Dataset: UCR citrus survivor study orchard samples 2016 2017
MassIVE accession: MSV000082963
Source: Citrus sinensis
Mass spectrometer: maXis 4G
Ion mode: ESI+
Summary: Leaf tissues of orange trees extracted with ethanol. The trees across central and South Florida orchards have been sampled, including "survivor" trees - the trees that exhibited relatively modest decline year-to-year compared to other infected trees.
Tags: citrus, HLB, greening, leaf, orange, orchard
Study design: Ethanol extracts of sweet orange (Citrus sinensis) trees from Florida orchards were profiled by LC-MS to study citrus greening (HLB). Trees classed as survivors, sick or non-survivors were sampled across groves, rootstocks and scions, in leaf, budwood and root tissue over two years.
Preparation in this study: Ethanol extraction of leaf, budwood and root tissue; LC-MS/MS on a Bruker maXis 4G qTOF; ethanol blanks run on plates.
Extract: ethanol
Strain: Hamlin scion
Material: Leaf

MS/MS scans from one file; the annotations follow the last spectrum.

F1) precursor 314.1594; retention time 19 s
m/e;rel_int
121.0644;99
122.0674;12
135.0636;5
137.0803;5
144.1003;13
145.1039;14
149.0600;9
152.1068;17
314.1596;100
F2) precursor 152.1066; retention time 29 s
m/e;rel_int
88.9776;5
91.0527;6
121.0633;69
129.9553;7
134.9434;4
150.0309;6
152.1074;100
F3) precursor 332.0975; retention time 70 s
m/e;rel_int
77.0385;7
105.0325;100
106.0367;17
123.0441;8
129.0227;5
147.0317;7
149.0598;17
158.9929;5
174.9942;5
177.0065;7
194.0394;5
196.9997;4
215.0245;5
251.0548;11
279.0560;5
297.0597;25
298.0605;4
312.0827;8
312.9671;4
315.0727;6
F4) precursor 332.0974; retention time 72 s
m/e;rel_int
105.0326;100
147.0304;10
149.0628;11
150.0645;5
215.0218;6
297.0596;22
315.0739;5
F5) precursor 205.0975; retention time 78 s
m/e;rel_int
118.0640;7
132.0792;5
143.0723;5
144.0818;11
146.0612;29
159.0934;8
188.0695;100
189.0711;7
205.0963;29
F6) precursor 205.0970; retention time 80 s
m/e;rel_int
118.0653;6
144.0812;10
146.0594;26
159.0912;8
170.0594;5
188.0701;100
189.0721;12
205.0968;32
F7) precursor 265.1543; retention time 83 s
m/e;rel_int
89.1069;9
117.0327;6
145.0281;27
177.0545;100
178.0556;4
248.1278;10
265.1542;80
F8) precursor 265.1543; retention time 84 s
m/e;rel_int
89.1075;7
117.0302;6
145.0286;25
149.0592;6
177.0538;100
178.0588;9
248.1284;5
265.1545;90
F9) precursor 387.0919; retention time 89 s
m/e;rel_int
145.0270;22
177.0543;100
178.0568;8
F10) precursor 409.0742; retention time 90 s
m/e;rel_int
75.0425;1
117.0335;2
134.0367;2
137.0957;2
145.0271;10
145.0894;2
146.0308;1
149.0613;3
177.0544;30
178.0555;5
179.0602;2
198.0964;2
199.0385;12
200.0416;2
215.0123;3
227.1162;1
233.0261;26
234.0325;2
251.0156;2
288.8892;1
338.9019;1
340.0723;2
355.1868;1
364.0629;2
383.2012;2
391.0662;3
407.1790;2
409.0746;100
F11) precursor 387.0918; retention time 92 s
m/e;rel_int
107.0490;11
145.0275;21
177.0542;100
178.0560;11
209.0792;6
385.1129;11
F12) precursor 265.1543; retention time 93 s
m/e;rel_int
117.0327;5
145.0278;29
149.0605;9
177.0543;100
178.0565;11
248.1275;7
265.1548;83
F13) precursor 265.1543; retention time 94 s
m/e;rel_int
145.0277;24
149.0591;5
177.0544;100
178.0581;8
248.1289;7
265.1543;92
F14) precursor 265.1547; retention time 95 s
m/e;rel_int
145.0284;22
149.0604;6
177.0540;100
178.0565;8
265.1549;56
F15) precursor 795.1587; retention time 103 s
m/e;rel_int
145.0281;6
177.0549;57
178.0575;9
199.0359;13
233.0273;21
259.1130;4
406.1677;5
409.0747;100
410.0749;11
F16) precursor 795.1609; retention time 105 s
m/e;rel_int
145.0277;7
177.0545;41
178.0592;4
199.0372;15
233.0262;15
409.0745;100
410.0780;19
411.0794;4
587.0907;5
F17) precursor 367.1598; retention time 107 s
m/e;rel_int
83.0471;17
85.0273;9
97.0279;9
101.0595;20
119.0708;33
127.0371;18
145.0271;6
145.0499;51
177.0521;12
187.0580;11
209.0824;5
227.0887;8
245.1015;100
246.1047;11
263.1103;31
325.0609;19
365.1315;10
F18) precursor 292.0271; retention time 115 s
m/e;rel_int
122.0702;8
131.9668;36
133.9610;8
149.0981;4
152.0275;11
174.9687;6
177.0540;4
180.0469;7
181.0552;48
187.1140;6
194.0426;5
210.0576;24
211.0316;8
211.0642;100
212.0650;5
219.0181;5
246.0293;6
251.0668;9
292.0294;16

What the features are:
F1 (314.1594): Likely formula C15H23NO6 ([M+H]+, ion C15H24NO6+).
Chance of each structure for C15H23NO6 [M+H]+: CNCCc1ccc(OC2OC(CO)C(O)C(O)C2O)cc1 (in silico) (0.19) | none of these (0.81)
Peak assignments: 121.0644 C8H9O+ | 135.0636 C5H11O4+ | 137.0803 C5H13O4+ | 144.1003 C7H14NO2+ | 149.0600 C9H9O2+ | 152.1068 C9H14NO+ | 314.1596 precursor
F2 (152.1066): Ion formula C9H14NO+; adduct and structure open.
Peak assignments: 91.0527 C7H7+ (C2H7NO lost) | 121.0633 C8H9O+ (CH5N lost) | 152.1074 precursor
F3 (332.0975): Likely formula C13H14O9 ([M+NH4]+, ion C13H18NO9+).
Chance of each structure for C13H14O9 [M+NH4]+: 2-benzoyloxy-3,4,5-trihydroxyhexanedioic acid, O=C(OC(C(=O)O)C(O)C(O)C(O)C(=O)O)c1ccccc1 (0.50) | O=C(OC(C(O)C(=O)O)C(O)C(O)C(=O)O)c1ccccc1 (in silico) (0.04) | none of these (0.46)
Peak assignments: 77.0385 C6H5+ | 105.0325 C7H5O+ | 123.0441 C7H7O2+ | 149.0598 C9H9O2+ | 158.9929 C5H3O6+ | 251.0548 C12H11O6+ (CH7NO3 lost) | 297.0597 C13H13O8+ (H2O + NH3 lost) | 315.0727 C13H15O9+ (NH3 lost)
F4 (332.0974): Likely formula C13H14O9 ([M+NH4]+, ion C13H18NO9+).
Chance of each structure for C13H14O9 [M+NH4]+: 2-benzoyloxy-3,4,5-trihydroxyhexanedioic acid, O=C(OC(C(=O)O)C(O)C(O)C(O)C(=O)O)c1ccccc1 (0.50) | O=C(OC(C(O)C(=O)O)C(O)C(O)C(=O)O)c1ccccc1 (in silico) (0.04) | none of these (0.46)
Peak assignments: 105.0326 C7H5O+ | 297.0596 C13H13O8+ (H2O + NH3 lost)
F5 (205.0975): Level 2: Tryptophan | C11H12N2O2 | [M+H]+ | NC(Cc1c[nH]c2ccccc12)C(=O)O The spectrum does not separate it from O=C(O)CNCc1c[nH]c2ccccc12. Compound class: Organoheterocyclic compounds > Indoles and derivatives.
Peak assignments: 118.0640 C8H8N+ (C3H5NO2 lost) | 132.0792 C9H10N+ (C2H3NO2 lost) | 144.0818 C10H10N+ (CH3NO2 lost) | 146.0612 C9H8NO+ (C2H5NO lost) | 188.0695 C11H10NO2+ (NH3 lost) | 205.0963 precursor
F6 (205.0970): Neutral formula C11H12N2O2 ([M+H]+); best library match Tryptophan, SMILES NC(Cc1c[nH]c2ccccc12)C(=O)O. Could also be O=C(O)CNCc1c[nH]c2ccccc12. Class: Organoheterocyclic compounds > Indoles and derivatives.
Peak assignments: 118.0653 C8H8N+ (C3H5NO2 lost) | 144.0812 C10H10N+ (CH3NO2 lost) | 146.0594 C9H8NO+ (C2H5NO lost) | 159.0912 C10H11N2+ (CH2O2 lost) | 170.0594 C11H8NO+ (H2O + NH3 lost) | 188.0701 C11H10NO2+ (NH3 lost) | 205.0968 precursor
F7 (265.1543): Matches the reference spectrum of Feruloylputrescine. Formula C14H20N2O3, ion [M+H]+, structure COc1cc(C=CC(=O)NCCCCN)ccc1O. Compound class: Phenylpropanoids and polyketides / Cinnamic acids and derivatives.
Peak assignments: 89.1069 C4H13N2+ from *NCCCCN | 117.0327 C8H5O+ | 145.0281 C9H5O2+ | 177.0545 C10H9O3+ feruloyl acylium | 248.1278 C14H18NO3+ (NH3 lost) | 265.1542 precursor
F8 (265.1543): [M+H]+, C14H20N2O3, COc1cc(C=CC(=O)NCCCCN)ccc1O, Feruloylputrescine [level 2].
Peak assignments: 89.1075 C4H13N2+ from *NCCCCN | 117.0302 C3H5N2O3+ | 145.0286 C9H5O2+ | 149.0592 C9H9O2+ from *C=Cc1ccc(O)c(OC)c1 | 177.0538 C10H9O3+ feruloyl acylium | 248.1284 C14H18NO3+ (NH3 lost) | 265.1545 precursor
F9 (387.0919): Likely formula C16H18O11 ([M+H]+, ion C16H19O11+).
Chance of each structure for C16H18O11 [M+H]+: O-Feruloylgalactaric acid, COc1cc(C=CC(=O)OC(C(=O)O)C(O)C(O)C(O)C(=O)O)ccc1O (0.30) | none of these (0.70)
Peak assignments: 145.0270 C9H5O2+ | 177.0543 C10H9O3+
F10 (409.0742): Ion formula C16H18NaO11+; adduct and structure open. Likely class: Organooxygen compounds.
Peak assignments: 75.0425 C3H7O2+ | 117.0335 C8H5O+ | 137.0957 C9H13O+ | 177.0544 C10H9O3+ | 199.0385 C12H7O3+ | 233.0261 C6H10NaO8+ | 251.0156 C9H8NaO7+ | 391.0662 C16H16NaO10+ (H2O lost) | 409.0746 precursor
F11 (387.0918): Likely formula C16H18O11 ([M+H]+, ion C16H19O11+).
Chance of each structure for C16H18O11 [M+H]+: O-Feruloylgalactaric acid, COc1cc(C=CC(=O)OC(C(=O)O)C(O)C(O)C(O)C(=O)O)ccc1O (0.30) | none of these (0.70)
Peak assignments: 107.0490 C7H7O+ | 145.0275 C9H5O2+ | 177.0542 C10H9O3+ | 209.0792 C11H13O4+
F12 (265.1543): [M+H]+, C14H20N2O3, Oc1ccc(C=CC(=O)NCCCCN)cc1OC, Feruloylputrescine [level 2].
Peak assignments: 117.0327 C8H5O+ | 145.0278 C9H5O2+ | 149.0605 C9H9O2+ from *C=Cc1ccc(O)c(OC)c1 | 177.0543 C10H9O3+ feruloyl acylium | 248.1275 C14H18NO3+ (NH3 lost) | 265.1548 precursor
F13 (265.1543): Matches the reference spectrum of Feruloylputrescine. Formula C14H20N2O3, ion [M+H]+, structure C(=CC(=O)NCCCCN)c1ccc(O)c(OC)c1. Belongs to Phenylpropanoids and polyketides > Cinnamic acids and derivatives.
Peak assignments: 145.0277 C9H5O2+ | 149.0591 C9H9O2+ from *C=Cc1ccc(O)c(OC)c1 | 177.0544 C10H9O3+ feruloyl acylium | 248.1289 C14H18NO3+ (NH3 lost) | 265.1543 precursor
F14 (265.1547): C14H20N2O3, seen as [M+H]+. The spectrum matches Feruloylputrescine, COc1cc(C=CC(=O)NCCCCN)ccc1O (MSI level 2). Compound class: Cinnamic acids and derivatives.
Peak assignments: 145.0284 C9H5O2+ | 149.0604 C9H9O2+ from *C=Cc1ccc(O)c(OC)c1 | 177.0540 C10H9O3+ feruloyl acylium | 265.1549 precursor
F15 (795.1587): Ion formula C32H36NaO22+; adduct and structure open.
Peak assignments: 145.0281 C9H5O2+ | 177.0549 C10H9O3+ | 199.0359 C10H8NaO3+
F16 (795.1609): Ion formula C32H36NaO22+; adduct and structure open.
Peak assignments: 145.0277 C9H5O2+ | 177.0545 C10H9O3+ | 233.0262 C6H10NaO8+ | 587.0907 C23H23O18+
F17 (367.1598): Likely formula C15H26O10 ([M+H]+, ion C15H27O10+).
Peak assignments: 85.0273 C4H5O2+ | 97.0279 C5H5O2+ | 101.0595 C5H9O2+ | 119.0708 C5H11O3+ | 145.0271 C9H5O2+ | 145.0499 C6H9O4+ | 245.1015 C11H17O6+ | 263.1103 C11H19O7+
F18 (292.0271): Formula C8H10ClN5O3S, ion [M+H]+. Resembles Thiamethoxam (CN1COCN(Cc2cnc(Cl)s2)C1=N[N+](=O)[O-]) but not peak for peak; possibly an isomer.
Peak assignments: 122.0702 C6H8N3+ | 131.9668 C4H3ClNS+ | 152.0275 C6H6N3S+ | 181.0552 C7H9N4S+ | 211.0642 C8H11N4OS+ (ClNO2 lost) | 292.0294 precursor
